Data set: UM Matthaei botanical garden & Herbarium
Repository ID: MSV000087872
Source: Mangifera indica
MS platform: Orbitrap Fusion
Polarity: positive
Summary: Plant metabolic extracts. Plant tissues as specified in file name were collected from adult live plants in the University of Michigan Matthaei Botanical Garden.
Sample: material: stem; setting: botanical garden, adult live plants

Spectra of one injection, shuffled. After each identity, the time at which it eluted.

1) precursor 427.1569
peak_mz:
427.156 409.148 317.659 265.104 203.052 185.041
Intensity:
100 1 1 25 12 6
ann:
[precursor] [C18H26NaO9+ (H2O lost)] - [C12H18NaO5+] [C6H12NaO6+] [C6H10NaO5+]
2) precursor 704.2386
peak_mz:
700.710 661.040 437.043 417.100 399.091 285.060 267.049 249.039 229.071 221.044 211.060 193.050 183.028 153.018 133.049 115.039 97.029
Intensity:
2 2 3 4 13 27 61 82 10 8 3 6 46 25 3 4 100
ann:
- - - - [C17H19O11+] [C12H13O8+] [C12H11O7+] [C12H9O6+] [C10H13O6+] [C11H9O5+] - [C10H9O4+] [C8H7O5+] [C7H5O4+] - - [C5H5O2+]
3) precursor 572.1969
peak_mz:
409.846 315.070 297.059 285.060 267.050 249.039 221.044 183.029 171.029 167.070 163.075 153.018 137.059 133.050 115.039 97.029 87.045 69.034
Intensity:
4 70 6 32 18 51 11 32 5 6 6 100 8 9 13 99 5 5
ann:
- [C13H15O9+] - [C12H13O8+] [C12H11O7+] [C12H9O6+] [C11H9O5+] [C8H7O5+] [C7H7O5+] [C9H11O3+] [C10H11O2+] [C7H5O4+] [C8H9O2+] [C5H9O4+] [C5H7O3+] [C5H5O2+] [C4H7O2+] [C4H5O+]
4) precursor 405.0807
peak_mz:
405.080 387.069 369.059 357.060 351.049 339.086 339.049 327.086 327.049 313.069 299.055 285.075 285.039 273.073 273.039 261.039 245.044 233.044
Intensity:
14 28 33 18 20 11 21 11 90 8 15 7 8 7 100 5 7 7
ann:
[precursor] - - [C18H13O8+ (CH4O2 lost)] [C19H11O7+ (3 H2O lost)] - [C18H11O7+ (CH6O3 lost)] - [C17H11O7+ (C2H6O3 lost)] - [C16H11O6+] - [C15H9O6+] - [C14H9O6+] [C13H9O6+] - -
5) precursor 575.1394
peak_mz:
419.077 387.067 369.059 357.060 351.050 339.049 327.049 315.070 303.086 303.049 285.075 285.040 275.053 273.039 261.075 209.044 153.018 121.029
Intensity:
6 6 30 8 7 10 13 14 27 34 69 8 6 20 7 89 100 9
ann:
- - [C19H13O8+] [C18H13O8+] [C19H11O7+] [C18H11O7+] [C17H11O7+] [C13H15O9+] [C16H15O6+] [C15H11O7+] [C16H13O5+] [C15H9O6+] - [C14H9O6+] - [C10H9O5+] [C7H5O4+] [C7H5O2+]
6) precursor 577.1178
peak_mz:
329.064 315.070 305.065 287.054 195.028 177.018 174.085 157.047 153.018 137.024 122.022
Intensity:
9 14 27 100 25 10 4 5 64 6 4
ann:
- - [C15H13O7+] [C15H11O6+] [C9H7O5+] [C9H5O4+] - - [C7H5O4+] [C7H5O3+] -
7) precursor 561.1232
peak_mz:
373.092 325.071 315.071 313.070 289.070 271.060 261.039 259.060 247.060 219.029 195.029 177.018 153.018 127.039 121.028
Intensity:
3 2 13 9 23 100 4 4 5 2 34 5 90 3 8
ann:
[C19H17O8+] [C18H13O6+] [C13H15O9+] [C17H13O6+] [C15H13O6+] [C15H11O5+] [C13H9O6+] [C14H11O5+] [C13H11O5+] - [C9H7O5+] - [C7H5O4+] [C6H7O3+] [C7H5O2+]
8) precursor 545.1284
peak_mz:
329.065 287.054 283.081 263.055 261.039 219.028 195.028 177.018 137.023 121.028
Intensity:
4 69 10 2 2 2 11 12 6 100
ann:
[C17H13O7+] [C15H11O6+] [C13H15O7+] [C13H11O6+] [C13H9O6+] [C11H7O5+] [C9H7O5+] [C9H5O4+] [C7H5O3+] [C7H5O2+]
9) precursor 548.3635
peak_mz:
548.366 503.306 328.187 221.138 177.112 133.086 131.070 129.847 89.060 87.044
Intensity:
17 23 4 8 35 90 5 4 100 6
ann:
[precursor] [C22H47O12+ (C2H7N lost)] - [C10H21O5+] [C8H17O4+] [C6H13O3+] [C6H11O3+] - [C4H9O2+] [C4H7O2+]
10) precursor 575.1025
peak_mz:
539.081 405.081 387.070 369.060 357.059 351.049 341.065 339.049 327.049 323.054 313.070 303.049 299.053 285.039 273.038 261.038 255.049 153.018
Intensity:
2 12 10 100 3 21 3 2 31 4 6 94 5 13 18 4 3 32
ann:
- [C19H17O10+] [C19H15O9+] [C19H13O8+] - [C19H11O7+] - - [C17H11O7+] - [C17H13O6+] [C15H11O7+] - [C15H9O6+] [C14H9O6+] - - [C7H5O4+]
11) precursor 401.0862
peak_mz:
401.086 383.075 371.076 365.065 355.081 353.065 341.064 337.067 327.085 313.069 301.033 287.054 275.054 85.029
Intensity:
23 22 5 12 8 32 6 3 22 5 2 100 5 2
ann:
[precursor] [C20H15O8+ (H2O lost)] [C19H15O8+ (CH2O lost)] [C20H13O7+ (2 H2O lost)] [C19H15O7+ (CH2O2 lost)] [C19H13O7+ (CH4O2 lost)] [C18H13O7+ (C2H4O2 lost)] - [C18H15O6+ (C2H2O3 lost)] - - [C15H11O6+] [C14H11O6+] -
12) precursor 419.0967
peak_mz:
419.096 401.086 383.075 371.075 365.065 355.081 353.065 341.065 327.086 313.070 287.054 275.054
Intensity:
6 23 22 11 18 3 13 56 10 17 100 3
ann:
[precursor] [C20H17O9+ (H2O lost)] [C20H15O8+ (2 H2O lost)] [C19H15O8+ (CH4O2 lost)] [C20H13O7+ (3 H2O lost)] - [C19H13O7+ (CH6O3 lost)] [C18H13O7+ (C2H6O3 lost)] [C18H15O6+ (C2H4O4 lost)] [C17H13O6+] [C15H11O6+] -
13) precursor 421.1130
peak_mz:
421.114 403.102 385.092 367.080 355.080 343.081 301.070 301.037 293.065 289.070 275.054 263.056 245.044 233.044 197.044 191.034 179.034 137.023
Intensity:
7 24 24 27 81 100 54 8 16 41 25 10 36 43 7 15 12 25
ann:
[precursor] [C20H19O9+ (H2O lost)] [C20H17O8+ (2 H2O lost)] [C20H15O7+ (3 H2O lost)] [C19H15O7+ (CH6O3 lost)] [C18H15O7+ (C2H6O3 lost)] [C16H13O6+] - [C14H13O7+] [C15H13O6+] [C14H11O6+] [C13H11O6+] [C13H9O5+] [C12H9O5+] [C9H9O5+] [C10H7O4+] [C9H7O4+] [C7H5O3+]
14) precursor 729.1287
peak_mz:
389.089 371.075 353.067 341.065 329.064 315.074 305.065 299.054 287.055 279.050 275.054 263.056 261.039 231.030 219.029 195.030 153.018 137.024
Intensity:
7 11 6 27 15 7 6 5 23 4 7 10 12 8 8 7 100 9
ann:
- [C19H15O8+] [C19H13O7+] [C18H13O7+] - - [C15H13O7+] [C16H11O6+] [C15H11O6+] - [C14H11O6+] [C13H11O6+] [C13H9O6+] [C12H7O5+] [C11H7O5+] [C9H7O5+] [C7H5O4+] [C7H5O3+]
15) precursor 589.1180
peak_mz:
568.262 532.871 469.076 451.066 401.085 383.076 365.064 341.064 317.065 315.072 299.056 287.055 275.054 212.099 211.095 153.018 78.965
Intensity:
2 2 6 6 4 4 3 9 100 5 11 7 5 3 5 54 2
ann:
- - [C23H17O11+] [C23H15O10+] - [C20H15O8+] - [C18H13O7+] [C16H13O7+] [C13H15O9+] [C16H11O6+] [C15H11O6+] - - - [C7H5O4+] -

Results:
1 (427.1569): Ion C18H28NaO10+, likely [M+Na]+ of C18H28O10; structure open. It comes off at 4.4 min.
Possible structures for C18H28O10 [M+Na]+ (probability): CC(=CC=CCC(C)C(CC(=O)O)OC1OC(CO)C(O)C(O)C1O)C(=O)O: 0.10 | COc1cc(C(O)C(C)OC2OC(CO)C(O)C(O)C2O)cc(OC)c1OC: 0.04 | not listed: 0.86
2 (704.2386): Tentative composition C30H42NO18+. It comes off at 4.3 min.
3 (572.1969): Ion C25H34NO14+, likely [M+NH4]+ of C25H30O14; structure open. It comes off at 4.4 min.
4 (405.0807): C19H18O11, seen as [M+H-H2O]+. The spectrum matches Mangiferin, O=c1c2cc(O)c(O)cc2oc2cc(O)c(C3OC(CO)C(O)C(O)C3O)c(O)c12 (MSI level 2). Compound class: Benzopyrans. It comes off at 3.7 min.
5 (575.1394): Ion C27H27O14+, likely [M+H]+ of C27H26O14; structure open. Class: Organooxygen compounds. It comes off at 4.3 min.
Possible structures for C27H26O14 [M+H]+ (probability): COc1cc(O)c(C(=O)c2ccc(O)cc2)c(O)c1C1OC(CO)C(O)C(O)C1OC(=O)c1cc(O)c(O)c(O)c1: 0.45 | not listed: 0.55
6 (577.1178): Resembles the [M+H]+ spectrum of a known compound (O=C(OC1C(c2c(O)cc(O)c(C(=O)c3ccc(O)cc3)c2O)OC(CO)C(O)C1O)c1cc(O)c(O)c(O)c1, m/z 561.1239); the precursor differs by +O. 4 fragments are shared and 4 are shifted. Likely C26H24O15, observed as [M+H]+. Reads as an extra oxygen (hydroxylated or oxidized form). The link is tentative. It comes off at 2.1 min.
7 (561.1232): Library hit: OCC1OC(c2c(O)cc(O)c(C(=O)c3ccc(O)cc3)c2O)C(OC(=O)c2cc(O)c(O)c(O)c2)C(O)C1O; C26H24O14; [M+H]+. Compound class: Organooxygen compounds. It comes off at 3.9 min.
8 (545.1284): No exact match. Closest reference: 3-[2-O-(4-Hydroxybenzoyl)-beta-D-glucopyranosyl]-2,4,4',6-tetrahydroxybenzophenone, O=C(OC1C(c2c(O)cc(O)c(C(=O)c3ccc(O)cc3)c2O)OC(CO)C(O)C1O)c1ccc(O)cc1 ([M+H]+ 529.1341), shifted by +15.9949 (+O). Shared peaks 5, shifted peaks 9. Formula C26H24O13, [M+H]+. Probably an extra oxygen (hydroxylated or oxidized form); the site is not known. It comes off at 4.2 min.
9 (548.3635): Ion C24H54NO12+, likely [M+NH4]+ of C24H50O12; structure open. Class: Organooxygen compounds. It comes off at 4.1 min.
Possible structures for C24H50O12 [M+NH4]+ (probability): CCOCCOCCOCCOCCOCCOCCOCCOCCOCCOCCOCCO (in silico): 0.13 | not listed: 0.87
10 (575.1025): Ion C26H23O15+, likely [M+H]+ of C26H22O15; structure open. Class: Benzopyrans. It comes off at 4.5 min.
Possible structures for C26H22O15 [M+H]+ (probability): O=C(OC1C(c2c(O)cc3oc4cc(O)c(O)cc4c(=O)c3c2O)OC(CO)C(O)C1O)c1cc(O)c(O)c(O)c1: 0.48 | O=C(OC1C(c2c(O)cc(O)c3c(=O)c4cc(O)c(O)cc4oc23)OC(CO)C(O)C1O)c1cc(O)c(O)c(O)c1: 0.08 | not listed: 0.44
11 (401.0862): Ion formula C20H17O9+; adduct and structure open. Class: Benzopyrans. It comes off at 4.0 min.
12 (419.0967): Ion formula C20H19O10+; adduct and structure open. Class: Benzopyrans. It comes off at 4.0 min.
13 (421.1130): Ion formula C20H21O10+; adduct and structure open. Class: Organooxygen compounds. It comes off at 3.6 min.
14 (729.1287): Ion C33H29O19+, likely [M+H]+ of C33H28O19; structure open. Class: Organooxygen compounds. It comes off at 4.0 min.
15 (589.1180): Ion C27H25O15+, likely [M+H]+ of C27H24O15; structure open. Class: Benzopyrans. It comes off at 4.3 min.
Possible structures for C27H24O15 [M+H]+ (probability): COc1cc2c(=O)c3c(O)c(C4OC(CO)C(O)C(O)C4OC(=O)c4cc(O)c(O)c(O)c4)c(O)cc3oc2cc1O (in silico): 0.11 | COc1cc2oc3cc(O)c(O)cc3c(=O)c2c(O)c1C1OC(CO)C(O)C(O)C1OC(=O)c1cc(O)c(O)c(O)c1 (in silico): 0.06 | COc1c(C2OC(CO)C(O)C(O)C2OC(=O)c2cc(O)c(O)c(O)c2)c(O)cc2oc3cc(O)c(O)cc3c(=O)c12 (in silico): 0.03 | not listed: 0.80
